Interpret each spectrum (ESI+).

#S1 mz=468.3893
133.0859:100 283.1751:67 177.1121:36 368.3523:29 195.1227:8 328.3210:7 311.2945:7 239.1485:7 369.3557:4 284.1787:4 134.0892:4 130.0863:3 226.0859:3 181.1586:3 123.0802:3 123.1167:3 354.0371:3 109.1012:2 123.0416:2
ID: Ion formula C24H54NO7+; adduct and structure open. Likely class: Organooxygen compounds. Confidence 0.96. Eluted at 7.8 min.
Assigned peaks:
  m/z 368.3523 C23H46NO2+
  m/z 283.1751 C12H27O7+
  m/z 239.1485 C10H23O6+
  m/z 195.1227 C8H19O5+

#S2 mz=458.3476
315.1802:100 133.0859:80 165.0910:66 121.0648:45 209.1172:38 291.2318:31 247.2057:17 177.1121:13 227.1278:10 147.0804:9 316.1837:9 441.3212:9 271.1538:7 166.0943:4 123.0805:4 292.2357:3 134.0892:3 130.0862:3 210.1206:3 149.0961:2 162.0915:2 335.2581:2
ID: C25H48NO6+; most likely C25H44O6 as [M+NH4]+. No structure assigned. Likely class: Benzene and substituted derivatives. Confidence 0.99. Eluted at 7.7 min.
Structure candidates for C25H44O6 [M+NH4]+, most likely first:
  CCCCCCC(C)(C)c1ccc(OCCOCCOCCOCCOCCO)cc1: 43%
  CCCCCCCCCc1ccc(OCCOCCOCCOCCOCCO)cc1: 11%
  CCCCCC(C)(CC)c1ccc(OCCOCCOCCOCCOCCO)cc1: 4%
  CCC(C)CCC(CC)c1ccc(OCCOCCOCCOCCOCCO)cc1: 4%
  not listed: 38%
Assigned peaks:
  m/z 441.3212 C25H45O6+
  m/z 315.1802 C16H27O6+
  m/z 271.1538 C14H23O5+
  m/z 247.2057 C17H27O+
  m/z 227.1278 C12H19O4+
  m/z 209.1172 C12H17O3+
  m/z 165.0910 C10H13O2+
  m/z 147.0804 C10H11O+
  m/z 121.0648 C8H9O+

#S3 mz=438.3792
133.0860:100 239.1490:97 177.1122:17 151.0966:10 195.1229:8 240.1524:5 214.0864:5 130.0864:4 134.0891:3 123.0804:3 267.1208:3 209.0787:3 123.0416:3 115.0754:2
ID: C23H52NO6+; most likely C23H48O6 as [M+NH4]+. No structure assigned. Confidence 0.92. Eluted at 8.1 min.
Structure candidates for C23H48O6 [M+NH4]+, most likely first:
  2-[2-[2-[2-(2-tridecoxyethoxy)ethoxy]ethoxy]ethoxy]ethanol, CCCCCCCCCCCCCOCCOCCOCCOCCOCCO: 13%
  CCCCCCCCCCCC(C)OCCOCCOCCOCCOCCO (in silico): 12%
  not listed: 75%
Assigned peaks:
  m/z 239.1490 C10H23O6+
  m/z 195.1229 C8H19O5+
  m/z 151.0966 C6H15O4+

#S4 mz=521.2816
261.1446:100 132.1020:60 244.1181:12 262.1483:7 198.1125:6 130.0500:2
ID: Ion formula C22H41N4O10+; adduct and structure open. Likely class: Carboxylic acids and derivatives. Confidence 0.99. Eluted at 1.1 min.
Assigned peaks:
  m/z 261.1446 C11H21N2O5+
  m/z 244.1181 C11H18NO5+
  m/z 198.1125 C10H16NO3+
  m/z 132.1020 C6H14NO2+

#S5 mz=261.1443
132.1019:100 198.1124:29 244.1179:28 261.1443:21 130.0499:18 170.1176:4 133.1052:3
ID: Ion formula C11H21N2O5+; adduct and structure open. Likely class: Carboxylic acids and derivatives. Confidence 1.00. Eluted at 0.9 min.
Assigned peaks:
  m/z 261.1443 C11H21N2O5+ (precursor)
  m/z 244.1179 C11H18NO5+
  m/z 198.1124 C10H16NO3+
  m/z 132.1019 C6H14NO2+
  m/z 130.0499 C5H8NO3+

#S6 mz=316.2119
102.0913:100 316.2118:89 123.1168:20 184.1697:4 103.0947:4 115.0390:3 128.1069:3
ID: C16H30NO5+; most likely C16H29NO5 as [M+H]+. No structure assigned. Likely class: Fatty Acyls. Confidence 0.91. Eluted at 1.8 min.
Structure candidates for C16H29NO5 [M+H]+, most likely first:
  COC(=O)CCC(=O)OCCN1C(C)(C)CC(O)CC1(C)C: 11%
  CC1(C)CC(OC(=O)CCCC(=O)O)CC(C)(C)N1CCO (in silico): 3%
  COC(=O)CCC(=O)OC1CC(C)(C)N(CCO)C(C)(C)C1 (in silico): 3%
  not listed: 83%
Assigned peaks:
  m/z 316.2118 C16H30NO5+ (precursor)
  m/z 123.1168 C9H15+
  m/z 102.0913 C5H12NO+

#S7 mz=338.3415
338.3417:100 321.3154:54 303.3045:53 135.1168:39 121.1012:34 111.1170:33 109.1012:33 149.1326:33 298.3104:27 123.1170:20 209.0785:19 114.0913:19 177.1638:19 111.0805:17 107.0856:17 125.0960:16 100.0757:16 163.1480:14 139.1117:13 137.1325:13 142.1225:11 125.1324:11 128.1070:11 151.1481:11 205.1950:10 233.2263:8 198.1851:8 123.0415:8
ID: [M+H]+ of C22H43NO. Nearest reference: FA 22:1 amide; the fit is partial. Double-bond position and branching are not determined. Eluted at 8.5 min.
Assigned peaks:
  m/z 338.3417 C22H44NO+ (precursor)
  m/z 321.3154 C22H41O+
  m/z 303.3045 C22H39+
  m/z 198.1851 C12H24NO+
  m/z 177.1638 C13H21+
  m/z 163.1480 C12H19+
  m/z 151.1481 C11H19+
  m/z 149.1326 C11H17+
  m/z 142.1225 C8H16NO+
  m/z 139.1117 C9H15O+
  m/z 137.1325 C10H17+
  m/z 135.1168 C10H15+
  m/z 128.1070 C7H14NO+
  m/z 125.1324 C9H17+
  m/z 123.1170 C9H15+
  m/z 121.1012 C9H13+
  m/z 114.0913 C6H12NO+
  m/z 111.1170 C8H15+
  m/z 109.1012 C8H13+

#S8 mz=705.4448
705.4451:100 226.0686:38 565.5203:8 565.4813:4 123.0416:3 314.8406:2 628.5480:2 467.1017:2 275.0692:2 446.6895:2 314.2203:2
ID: Unknown. Eluted at 8.5 min.

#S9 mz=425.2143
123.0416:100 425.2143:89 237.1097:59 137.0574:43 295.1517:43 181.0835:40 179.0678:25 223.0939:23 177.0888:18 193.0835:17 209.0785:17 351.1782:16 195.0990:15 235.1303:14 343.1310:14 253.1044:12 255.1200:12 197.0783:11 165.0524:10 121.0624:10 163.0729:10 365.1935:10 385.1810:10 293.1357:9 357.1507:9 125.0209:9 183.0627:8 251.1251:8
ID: C20H34NaO8+; most likely C20H34O8 as [M+Na]+. No structure assigned. Confidence 0.90. Eluted at 10.7 min.
Assigned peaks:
  m/z 425.2143 C20H34NaO8+ (precursor)
  m/z 365.1935 C18H30NaO6+
  m/z 357.1507 C15H26NaO8+
  m/z 351.1782 C17H28NaO6+
  m/z 295.1517 C14H24NaO5+
  m/z 293.1357 C14H22NaO5+
  m/z 255.1200 C11H20NaO5+
  m/z 253.1044 C11H18NaO5+
  m/z 251.1251 C12H20NaO4+
  m/z 237.1097 C11H18NaO4+
  m/z 235.1303 C12H20NaO3+
  m/z 223.0939 C10H16NaO4+
  m/z 209.0785 C9H14NaO4+
  m/z 197.0783 C8H14NaO4+
  m/z 195.0990 C9H16NaO3+
  m/z 193.0835 C9H14NaO3+
  m/z 183.0627 C7H12NaO4+
  m/z 181.0835 C8H14NaO3+
  m/z 179.0678 C8H12NaO3+
  m/z 177.0888 C9H14NaO2+
  m/z 165.0524 C7H10NaO3+
  m/z 163.0729 C8H12NaO2+
  m/z 137.0574 C6H10NaO2+
  m/z 125.0209 C4H6NaO3+
  m/z 123.0416 C5H8NaO2+
  m/z 121.0624 C6H10NaO+

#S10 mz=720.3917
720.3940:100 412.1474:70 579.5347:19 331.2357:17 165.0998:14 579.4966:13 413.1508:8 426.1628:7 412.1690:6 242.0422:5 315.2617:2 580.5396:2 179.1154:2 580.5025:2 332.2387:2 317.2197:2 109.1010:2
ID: Unassigned. Eluted at 7.6 min.

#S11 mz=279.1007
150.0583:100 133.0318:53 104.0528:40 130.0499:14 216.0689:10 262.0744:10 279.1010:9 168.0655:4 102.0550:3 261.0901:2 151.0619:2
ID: [M+H]+ of gamma-Glutamylmethionine (C10H18N2O5S); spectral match. CSCCC(N=C(O)CCC(N)C(=O)O)C(=O)O. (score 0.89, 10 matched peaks). Eluted at 0.6 min.
Assigned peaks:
  m/z 279.1010 C10H19N2O5S+ (precursor)
  m/z 262.0744 C10H16NO5S+
  m/z 261.0901 C10H17N2O4S+
  m/z 216.0689 C9H14NO3S+
  m/z 168.0655 C8H10NO3+
  m/z 150.0583 C5H12NO2S+
  m/z 133.0318 C5H9O2S+ (piece *C(CCSC)C(=O)O)
  m/z 130.0499 C5H8NO3+
  m/z 104.0528 C4H10NS+
  m/z 102.0550 C4H8NO2+ (piece *CCC(N)C(=O)O)

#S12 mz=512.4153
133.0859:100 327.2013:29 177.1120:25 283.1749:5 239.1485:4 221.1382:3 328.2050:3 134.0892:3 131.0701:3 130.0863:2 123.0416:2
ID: C26H58NO8+; most likely C26H54O8 as [M+NH4]+. No structure assigned. Likely class: Organooxygen compounds. Confidence 0.96. Eluted at 7.8 min.
Structure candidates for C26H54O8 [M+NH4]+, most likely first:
  Dodecylheptaglycol, CCCCCCCCCCCCOCCOCCOCCOCCOCCOCCOCCO: 38%
  CCCCCCCCCCC(C)OCCOCCOCCOCCOCCOCCOCCO (in silico): 4%
  CCCCCCCC(CCCC)OCCOCCOCCOCCOCCOCCOCCO: 4%
  not listed: 54%
Assigned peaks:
  m/z 327.2013 C14H31O8+
  m/z 283.1749 C12H27O7+
  m/z 239.1485 C10H23O6+
  m/z 177.1120 C8H17O4+
  m/z 133.0859 C6H13O3+

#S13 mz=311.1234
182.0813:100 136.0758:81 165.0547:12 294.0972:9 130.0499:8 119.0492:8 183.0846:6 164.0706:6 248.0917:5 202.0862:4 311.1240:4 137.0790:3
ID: [M+H]+, C14H18N2O6, NC(CCC(O)=NC(Cc1ccc(O)cc1)C(=O)O)C(=O)O, Glutamyltyrosine [level 2] No standard was run, so an isomer is possible. (Organic acids and derivatives / Carboxylic acids and derivatives). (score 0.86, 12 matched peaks). Eluted at 1.1 min.
Assigned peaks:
  m/z 311.1240 C14H19N2O6+ (precursor)
  m/z 294.0972 C14H16NO6+
  m/z 248.0917 C13H14NO4+
  m/z 202.0862 C12H12NO2+
  m/z 182.0813 C9H12NO3+
  m/z 165.0547 C9H9O3+ (piece *C(Cc1ccc(O)cc1)C(=O)O)
  m/z 136.0758 C8H10NO+ tyrosine immonium
  m/z 130.0499 C5H8NO3+
  m/z 119.0492 C8H7O+

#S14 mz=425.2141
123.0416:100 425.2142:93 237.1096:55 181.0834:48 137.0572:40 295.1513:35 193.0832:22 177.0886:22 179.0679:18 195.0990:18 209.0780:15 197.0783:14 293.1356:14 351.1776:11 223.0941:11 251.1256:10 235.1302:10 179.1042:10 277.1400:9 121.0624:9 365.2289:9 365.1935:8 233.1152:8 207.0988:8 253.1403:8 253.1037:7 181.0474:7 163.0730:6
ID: C20H34NaO8+; most likely C20H34O8 as [M+Na]+. No structure assigned. Confidence 0.91. Eluted at 10.4 min.
Assigned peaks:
  m/z 425.2142 C20H34NaO8+ (precursor)
  m/z 365.1935 C18H30NaO6+
  m/z 351.1776 C17H28NaO6+
  m/z 295.1513 C14H24NaO5+
  m/z 293.1356 C14H22NaO5+
  m/z 277.1400 C14H22NaO4+
  m/z 253.1403 C12H22NaO4+
  m/z 253.1037 C11H18NaO5+
  m/z 251.1256 C12H20NaO4+
  m/z 237.1096 C11H18NaO4+
  m/z 235.1302 C12H20NaO3+
  m/z 233.1152 C12H18NaO3+
  m/z 223.0941 C10H16NaO4+
  m/z 209.0780 C9H14NaO4+
  m/z 207.0988 C10H16NaO3+
  m/z 197.0783 C8H14NaO4+
  m/z 195.0990 C9H16NaO3+
  m/z 193.0832 C9H14NaO3+
  m/z 181.0834 C8H14NaO3+
  m/z 181.0474 C7H10NaO4+
  m/z 179.1042 C9H16NaO2+
  m/z 179.0679 C8H12NaO3+
  m/z 177.0886 C9H14NaO2+
  m/z 163.0730 C8H12NaO2+
  m/z 137.0572 C6H10NaO2+
  m/z 123.0416 C5H8NaO2+
  m/z 121.0624 C6H10NaO+

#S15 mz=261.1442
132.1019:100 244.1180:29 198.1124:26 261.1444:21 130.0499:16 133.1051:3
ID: Ion formula C11H21N2O5+; adduct and structure open. Likely class: Carboxylic acids and derivatives. Confidence 1.00. Eluted at 1.3 min.
Assigned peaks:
  m/z 261.1444 C11H21N2O5+ (precursor)
  m/z 244.1180 C11H18NO5+
  m/z 198.1124 C10H16NO3+
  m/z 132.1019 C6H14NO2+
  m/z 130.0499 C5H8NO3+

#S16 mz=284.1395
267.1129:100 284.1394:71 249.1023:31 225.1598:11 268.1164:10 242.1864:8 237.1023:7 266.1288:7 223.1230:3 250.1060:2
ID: Ion formula C16H18N3O2+; adduct and structure open. Confidence 0.97. Eluted at 2.3 min.
Assigned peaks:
  m/z 284.1394 C16H18N3O2+ (precursor)
  m/z 267.1129 C16H15N2O2+
  m/z 266.1288 C16H16N3O+
  m/z 249.1023 C16H13N2O+
  m/z 237.1023 C15H13N2O+

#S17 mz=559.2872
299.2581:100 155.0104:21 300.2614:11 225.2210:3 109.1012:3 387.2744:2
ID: Ion formula C24H48O12P+; adduct and structure open. Likely class: Glycerophospholipids. Confidence 0.99. Eluted at 7.0 min.
Assigned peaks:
  m/z 299.2581 C18H35O3+
  m/z 155.0104 C3H8O5P+

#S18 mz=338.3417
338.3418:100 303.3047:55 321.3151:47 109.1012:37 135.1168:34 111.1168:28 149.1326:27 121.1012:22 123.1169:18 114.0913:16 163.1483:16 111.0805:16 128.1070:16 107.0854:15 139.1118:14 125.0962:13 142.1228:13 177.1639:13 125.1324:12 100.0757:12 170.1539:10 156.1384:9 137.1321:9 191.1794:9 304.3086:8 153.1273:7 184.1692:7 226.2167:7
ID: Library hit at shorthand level: FA 22:1 amide | C22H43NO | [M+H]+. Class: fatty acid amide. Eluted at 8.9 min.
Assigned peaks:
  m/z 338.3418 C22H44NO+ (precursor)
  m/z 321.3151 C22H41O+
  m/z 303.3047 C22H39+
  m/z 226.2167 C14H28NO+
  m/z 184.1692 C11H22NO+
  m/z 177.1639 C13H21+
  m/z 170.1539 C10H20NO+
  m/z 163.1483 C12H19+
  m/z 156.1384 C9H18NO+
  m/z 153.1273 C10H17O+
  m/z 149.1326 C11H17+
  m/z 142.1228 C8H16NO+
  m/z 139.1118 C9H15O+
  m/z 137.1321 C10H17+
  m/z 135.1168 C10H15+
  m/z 128.1070 C7H14NO+
  m/z 125.1324 C9H17+
  m/z 123.1169 C9H15+
  m/z 121.1012 C9H13+
  m/z 114.0913 C6H12NO+
  m/z 111.1168 C8H15+
  m/z 109.1012 C8H13+

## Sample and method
Organism: Streptomyces sp.
Acquired on: Q Exactive
Medium: ISP-2 agar
Material: culture extract
Method: C18 reversed phase, positive mode DDA, Q Exactive
Extract: methanol
Time: 14 days
Data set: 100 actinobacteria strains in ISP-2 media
